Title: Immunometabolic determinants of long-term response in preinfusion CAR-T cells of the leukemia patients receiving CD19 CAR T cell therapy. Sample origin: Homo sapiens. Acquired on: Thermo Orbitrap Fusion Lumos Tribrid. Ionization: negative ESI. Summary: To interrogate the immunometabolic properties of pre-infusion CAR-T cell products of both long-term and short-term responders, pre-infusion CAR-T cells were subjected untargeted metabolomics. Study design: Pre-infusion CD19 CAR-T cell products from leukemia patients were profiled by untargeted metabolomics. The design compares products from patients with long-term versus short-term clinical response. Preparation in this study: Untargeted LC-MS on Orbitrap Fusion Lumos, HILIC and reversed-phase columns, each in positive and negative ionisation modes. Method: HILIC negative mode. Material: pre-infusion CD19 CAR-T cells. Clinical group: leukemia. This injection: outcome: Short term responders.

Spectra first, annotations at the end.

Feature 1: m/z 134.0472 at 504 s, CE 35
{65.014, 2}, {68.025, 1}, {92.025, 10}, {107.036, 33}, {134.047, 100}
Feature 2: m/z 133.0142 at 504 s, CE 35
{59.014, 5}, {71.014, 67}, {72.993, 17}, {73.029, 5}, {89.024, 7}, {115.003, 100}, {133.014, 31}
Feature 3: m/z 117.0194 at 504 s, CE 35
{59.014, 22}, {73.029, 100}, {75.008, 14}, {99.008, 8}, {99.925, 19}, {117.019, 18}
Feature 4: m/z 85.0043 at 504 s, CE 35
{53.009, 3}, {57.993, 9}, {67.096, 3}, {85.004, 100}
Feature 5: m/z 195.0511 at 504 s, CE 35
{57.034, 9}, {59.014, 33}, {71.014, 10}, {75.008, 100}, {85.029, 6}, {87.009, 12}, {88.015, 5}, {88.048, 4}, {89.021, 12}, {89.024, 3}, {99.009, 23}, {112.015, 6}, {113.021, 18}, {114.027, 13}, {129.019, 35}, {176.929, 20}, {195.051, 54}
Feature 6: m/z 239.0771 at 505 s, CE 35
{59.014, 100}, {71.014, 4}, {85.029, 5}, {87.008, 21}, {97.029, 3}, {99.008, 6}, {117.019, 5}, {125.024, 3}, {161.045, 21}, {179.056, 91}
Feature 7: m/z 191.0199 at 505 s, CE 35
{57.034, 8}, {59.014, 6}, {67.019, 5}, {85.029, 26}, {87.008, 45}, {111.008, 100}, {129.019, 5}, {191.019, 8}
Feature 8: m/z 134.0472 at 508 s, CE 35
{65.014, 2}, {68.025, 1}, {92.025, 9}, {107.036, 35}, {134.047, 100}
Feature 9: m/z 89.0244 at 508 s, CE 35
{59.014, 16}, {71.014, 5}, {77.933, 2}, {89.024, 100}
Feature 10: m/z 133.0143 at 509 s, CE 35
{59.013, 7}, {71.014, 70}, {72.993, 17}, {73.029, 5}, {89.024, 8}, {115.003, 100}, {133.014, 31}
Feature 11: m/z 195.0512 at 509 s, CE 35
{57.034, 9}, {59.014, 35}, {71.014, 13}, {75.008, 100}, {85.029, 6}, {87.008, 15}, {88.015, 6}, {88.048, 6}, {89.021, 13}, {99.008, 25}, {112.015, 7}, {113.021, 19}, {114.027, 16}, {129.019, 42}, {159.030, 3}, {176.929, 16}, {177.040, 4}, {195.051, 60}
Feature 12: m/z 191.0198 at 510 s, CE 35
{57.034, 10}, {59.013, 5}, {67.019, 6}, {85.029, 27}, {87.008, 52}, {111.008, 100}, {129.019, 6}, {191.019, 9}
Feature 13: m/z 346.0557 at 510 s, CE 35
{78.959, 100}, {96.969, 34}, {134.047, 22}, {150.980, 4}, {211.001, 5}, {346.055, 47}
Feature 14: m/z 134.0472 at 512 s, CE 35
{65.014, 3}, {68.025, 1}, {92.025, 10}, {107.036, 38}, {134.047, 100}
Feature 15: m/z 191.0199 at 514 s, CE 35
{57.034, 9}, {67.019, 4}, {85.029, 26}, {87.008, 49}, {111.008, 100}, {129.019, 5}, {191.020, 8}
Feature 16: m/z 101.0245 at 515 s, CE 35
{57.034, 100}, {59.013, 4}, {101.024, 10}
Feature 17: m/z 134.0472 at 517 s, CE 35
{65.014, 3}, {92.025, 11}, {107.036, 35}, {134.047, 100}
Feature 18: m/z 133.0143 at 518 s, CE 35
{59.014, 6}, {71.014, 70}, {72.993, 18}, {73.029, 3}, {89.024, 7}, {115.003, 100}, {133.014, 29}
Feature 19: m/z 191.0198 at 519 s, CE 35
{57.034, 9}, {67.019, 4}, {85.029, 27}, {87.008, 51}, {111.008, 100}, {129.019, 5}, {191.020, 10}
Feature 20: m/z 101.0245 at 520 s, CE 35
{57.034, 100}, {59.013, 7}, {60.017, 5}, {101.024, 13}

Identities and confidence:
1 (134.0472): Best structure, with high confidence: Adenine, Nc1nc[nH]c2ncnc1-2 (C5H5N5, [M-H]-).
Annotated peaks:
  m/z 65.014 C3HN2-
  m/z 92.025 C4H2N3-
  m/z 107.036 C4H3N4-
  m/z 134.047 C5H4N5- (precursor)
Ranked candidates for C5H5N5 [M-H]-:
  Adenine, Nc1nc[nH]c2ncnc1-2, p=95%
  other, p=5%
2 (133.0142): Ion formula C4H5O5-; adduct and structure open. Likely class: Hydroxy acids and derivatives.
Annotated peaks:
  m/z 59.014 C2H3O2-
  m/z 71.014 C3H3O2-
  m/z 72.993 C2HO3-
  m/z 89.024 C3H5O3-
  m/z 115.003 C4H3O4-
  m/z 133.014 C4H5O5- (precursor)
3 (117.0194): Ion formula C4H5O4-; adduct and structure open.
Annotated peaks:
  m/z 59.014 C2H3O2-
  m/z 73.029 C3H5O2-
  m/z 75.008 C2H3O3-
  m/z 99.008 C4H3O3-
  m/z 117.019 C4H5O4- (precursor)
4 (85.0043): Ion C2HN2O2-, likely [M-H]- of C2H2N2O2; structure open.
Annotated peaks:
  m/z 57.993 CNO2-
  m/z 85.004 C2HN2O2- (precursor)
Ranked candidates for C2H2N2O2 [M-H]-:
  1-cyano-N-hydroxyformamide, N#CC(=O)NO, p=14%
  other, p=86%
5 (195.0511): Ion C6H11O7-, likely [M-H]- of C6H12O7; structure open.
Annotated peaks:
  m/z 57.034 C3H5O-
  m/z 59.014 C2H3O2-
  m/z 71.014 C3H3O2-
  m/z 75.008 C2H3O3-
  m/z 85.029 C4H5O2-
  m/z 87.009 C3H3O3-
  m/z 99.009 C4H3O3-
  m/z 129.019 C5H5O4-
  m/z 195.051 C6H11O7- (precursor)
Ranked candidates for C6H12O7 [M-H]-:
  Gluconic acid, O=C(O)C(O)C(O)C(O)C(O)CO, p=49%
  2,3,4,4,6-pentahydroxyhexanoic acid, O=C(O)C(O)C(O)C(O)(O)CCO, p=4%
  other, p=47%
6 (239.0771): Ion formula C8H15O8-; adduct and structure open. Likely class: Organooxygen compounds.
Annotated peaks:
  m/z 59.014 C2H3O2-
  m/z 71.014 C3H3O2-
  m/z 85.029 C4H5O2-
  m/z 87.008 C3H3O3-
  m/z 99.008 C4H3O3-
  m/z 117.019 C4H5O4-
  m/z 161.045 C6H9O5-
  m/z 179.056 C6H11O6-
7 (191.0199): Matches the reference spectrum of Citric acid. Formula C6H8O7, ion [M-H]-, structure O=C(O)CC(O)(CC(=O)O)C(=O)O. Belongs to Organic acids and derivatives > Carboxylic acids and derivatives.
Annotated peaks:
  m/z 57.034 C3H5O-
  m/z 59.014 C2H3O2- acetate or sugar cross-ring ion
  m/z 67.019 C4H3O-
  m/z 85.029 C4H5O2-
  m/z 87.008 C3H3O3-
  m/z 111.008 C5H3O3-
  m/z 129.019 C5H5O4-
  m/z 191.019 C6H7O7- (precursor)
8 (134.0472): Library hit: Adenine; C5H5N5; [M-H]-; Nc1ncnc2[nH]cnc12. No standard was run, so an isomer is possible. Belongs to Imidazopyrimidines. Co-elutes with 13, which gives this ion as a fragment: possibly formed in the source.
Annotated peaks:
  m/z 65.014 C3HN2-
  m/z 92.025 C4H2N3-
  m/z 107.036 C4H3N4-
  m/z 134.047 C5H4N5- (precursor)
9 (89.0244): Ion C3H5O3-, likely [M-H]- of C3H6O3; structure open.
Annotated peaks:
  m/z 59.014 C2H3O2-
  m/z 71.014 C3H3O2-
  m/z 89.024 C3H5O3- (precursor)
Ranked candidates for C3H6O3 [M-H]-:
  Dihydroxyacetone, O=C(CO)CO, p=36%
  cyclopropane-1,1,2-triol, OC1CC1(O)O, p=10%
  3-hydroxypropionic acid, O=C(O)CCO, p=8%
  2-(hydroxymethyl)oxiran-2-ol, OCC1(O)CO1, p=6%
  other, p=40%
10 (133.0143): Ion formula C4H5O5-; adduct and structure open. Likely class: Hydroxy acids and derivatives.
Annotated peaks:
  m/z 59.013 C2H3O2-
  m/z 71.014 C3H3O2-
  m/z 72.993 C2HO3-
  m/z 89.024 C3H5O3-
  m/z 115.003 C4H3O4-
  m/z 133.014 C4H5O5- (precursor)
11 (195.0512): Ion C6H11O7-, likely [M-H]- of C6H12O7; structure open.
Annotated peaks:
  m/z 57.034 C3H5O-
  m/z 59.014 C2H3O2-
  m/z 71.014 C3H3O2-
  m/z 75.008 C2H3O3-
  m/z 85.029 C4H5O2-
  m/z 87.008 C3H3O3-
  m/z 99.008 C4H3O3-
  m/z 129.019 C5H5O4-
  m/z 195.051 C6H11O7- (precursor)
Ranked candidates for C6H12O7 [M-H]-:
  Gluconic acid, O=C(O)C(O)C(O)C(O)C(O)CO, p=49%
  2,3,4,4,6-pentahydroxyhexanoic acid, O=C(O)C(O)C(O)C(O)(O)CCO, p=4%
  other, p=47%
12 (191.0198): [M-H]- of Citric acid (C6H8O7); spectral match. O=C(O)CC(O)(CC(=O)O)C(=O)O. Belongs to Organic acids and derivatives / Carboxylic acids and derivatives.
Annotated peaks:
  m/z 57.034 C3H5O-
  m/z 59.013 C2H3O2- acetate or sugar cross-ring ion
  m/z 67.019 C4H3O-
  m/z 85.029 C4H5O2-
  m/z 87.008 C3H3O3-
  m/z 111.008 C5H3O3-
  m/z 129.019 C5H5O4-
  m/z 191.019 C6H7O7- (precursor)
13 (346.0557): Level 2: adenosine 5'-monophosphate | C10H14N5O7P | [M-H]- | n1cnc2c(ncn2C2OC(COP(=O)(O)O)C(O)C2O)c1N Could also be 3'-AMP (Nc1ncnc2c1ncn2C1OC(CO)C(OP(=O)(O)O)C1O). Belongs to Nucleosides, nucleotides, and analogues > Purine nucleotides.
Annotated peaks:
  m/z 78.959 O3P-
  m/z 96.969 H2O4P-
  m/z 134.047 C5H4N5-
  m/z 150.980 C3H4O5P-
  m/z 211.001 C5H8O7P-
  m/z 346.055 C10H13N5O7P- (precursor)
14 (134.0472): Ion formula C5H4N5-; adduct and structure open.
Annotated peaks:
  m/z 65.014 C3HN2-
  m/z 92.025 C4H2N3-
  m/z 107.036 C4H3N4-
  m/z 134.047 C5H4N5- (precursor)
15 (191.0199): Level 2: Citric acid | C6H8O7 | [M-H]- | O=C(O)CC(O)(CC(=O)O)C(=O)O Stereochemistry is not determined. (Organic acids and derivatives / Carboxylic acids and derivatives).
Annotated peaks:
  m/z 57.034 C3H5O-
  m/z 67.019 C4H3O-
  m/z 85.029 C4H5O2-
  m/z 87.008 C3H3O3-
  m/z 111.008 C5H3O3-
  m/z 129.019 C5H5O4-
  m/z 191.020 C6H7O7- (precursor)
16 (101.0245): Ion formula C4H5O3-; adduct and structure open.
Annotated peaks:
  m/z 57.034 C3H5O-
  m/z 101.024 C4H5O3- (precursor)
17 (134.0472): Ion formula C5H4N5-; adduct and structure open.
Annotated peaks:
  m/z 65.014 C3HN2-
  m/z 92.025 C4H2N3-
  m/z 107.036 C4H3N4-
  m/z 134.047 C5H4N5- (precursor)
18 (133.0143): Ion formula C4H5O5-; adduct and structure open. Likely class: Hydroxy acids and derivatives.
Annotated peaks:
  m/z 59.014 C2H3O2-
  m/z 71.014 C3H3O2-
  m/z 72.993 C2HO3-
  m/z 89.024 C3H5O3-
  m/z 115.003 C4H3O4-
  m/z 133.014 C4H5O5- (precursor)
19 (191.0198): C6H8O7, seen as [M-H]-. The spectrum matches Citric acid, O=C(O)CC(O)(CC(=O)O)C(=O)O (MSI level 2). Class: Organic acids and derivatives > Carboxylic acids and derivatives.
Annotated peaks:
  m/z 57.034 C3H5O-
  m/z 67.019 C4H3O-
  m/z 85.029 C4H5O2-
  m/z 87.008 C3H3O3-
  m/z 111.008 C5H3O3-
  m/z 129.019 C5H5O4-
  m/z 191.020 C6H7O7- (precursor)
20 (101.0245): Ion formula C4H5O3-; adduct and structure open.
Annotated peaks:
  m/z 57.034 C3H5O-
  m/z 59.013 C2H3O2-
  m/z 101.024 C4H5O3- (precursor)
